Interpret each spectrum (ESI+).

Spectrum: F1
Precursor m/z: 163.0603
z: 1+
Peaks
- (117.0546 100) (C5H9O3+)
- (99.0441 60) (C5H7O2+)
- (83.0491 56) (C5H7O+)
- (83.0127 48) (C4H3O2+)
- (93.0699 40)
- (107.0855 33)
- (121.1012 25)
- (71.0492 23) (C4H7O+)
- (81.0699 21)
- (69.0336 21) (C4H5O+)
- (127.0390 17) (C6H7O3+)
- (79.0542 17)
- (73.0284 16) (C3H5O2+)
- (85.0284 14) (C4H5O2+)
- (91.0542 14)
- (139.9824 13)
- (95.0855 13)
- (57.0338 12) (C3H5O+)
- (116.9724 12)
- (136.0759 11)
- (117.9797 11)
- (75.0440 10) (C3H7O2+)
- (132.9668 9)
- (81.0335 9) (C5H5O+)
- (118.0652 9)
- (55.0545 8) (C4H7+)
- (87.0441 8) (C4H7O2+)
- (146.0810 8)
Result: Ion formula C6H11O5+; adduct and structure open. Retention 0.1 min.

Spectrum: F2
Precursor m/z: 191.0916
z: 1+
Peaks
- (57.0338 100) (C3H5O+)
- (75.0441 87) (C3H7O2+)
- (131.0703 17) (C6H11O3+)
- (121.1012 11)
- (87.0441 11) (C4H7O2+)
- (93.0699 7) (C7H9+)
- (149.0809 7) (C6H13O4+)
- (91.0542 6) (C7H7+)
- (135.1167 6)
- (131.0853 6)
- (81.0699 6) (C6H9+)
- (173.1325 6)
- (107.0855 6)
- (95.0855 6) (C7H11+)
- (79.0543 5) (C6H7+)
- (191.0904 5) (C8H15O5+ (precursor))
- (145.1012 5)
- (117.0699 5)
- (59.0495 5) (C3H7O+)
- (118.0652 4)
- (109.1012 4)
- (83.0492 4)
- (120.0810 4)
- (67.0544 4)
- (105.0699 4)
- (101.0596 3)
- (135.0805 3)
- (58.0372 3)
Result: Ion formula C8H15O5+; adduct and structure open. Retention 0.1 min.

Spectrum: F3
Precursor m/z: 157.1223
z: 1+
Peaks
- (95.0855 100) (C7H11+)
- (69.0700 97) (C5H9+)
- (125.0025 80)
- (93.0699 55) (C7H9+)
- (157.1223 48) (C9H17O2+ (precursor))
- (139.1118 46) (C9H15O+)
- (55.0546 43) (C4H7+)
- (97.1012 38) (C7H13+)
- (97.0648 37) (C6H9O+)
- (83.0491 36) (C5H7O+)
- (106.9920 33)
- (121.1012 30) (C9H13+)
- (81.0699 28) (C6H9+)
- (79.0542 28) (C6H7+)
- (67.0544 23) (C5H7+)
- (115.9641 17)
- (83.0855 15) (C6H11+)
- (97.0076 15)
- (139.0754 15)
- (57.0702 14) (C4H9+)
- (57.0338 13) (C3H5O+)
- (96.0888 13)
- (111.0805 12) (C7H11O+)
- (71.0492 11) (C4H7O+)
- (113.9637 10)
- (71.0856 10) (C5H11+)
- (110.1044 10)
- (133.9747 9)
Result: Likely formula C9H16O2 ([M+H]+, ion C9H17O2+). Retention 0.1 min.
Candidates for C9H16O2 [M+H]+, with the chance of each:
- 0.28 Delta-nonalactone, CCCCC1CCCC(=O)O1
- 0.14 -Nonanolactone, CCCCCC1CCC(=O)O1
- 0.05 3-Methyl-4-octanolide, CCCCC1OC(=O)CC1C
- 0.03 4-Hydroxynonenal, CCCCCC(O)C=CC=O
- 0.50 other

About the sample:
Instrument: Q Exactive
Preparation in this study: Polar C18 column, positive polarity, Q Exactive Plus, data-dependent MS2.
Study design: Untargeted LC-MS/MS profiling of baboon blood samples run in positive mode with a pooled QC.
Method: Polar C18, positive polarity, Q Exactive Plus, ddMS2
Run type: pooled QC
Data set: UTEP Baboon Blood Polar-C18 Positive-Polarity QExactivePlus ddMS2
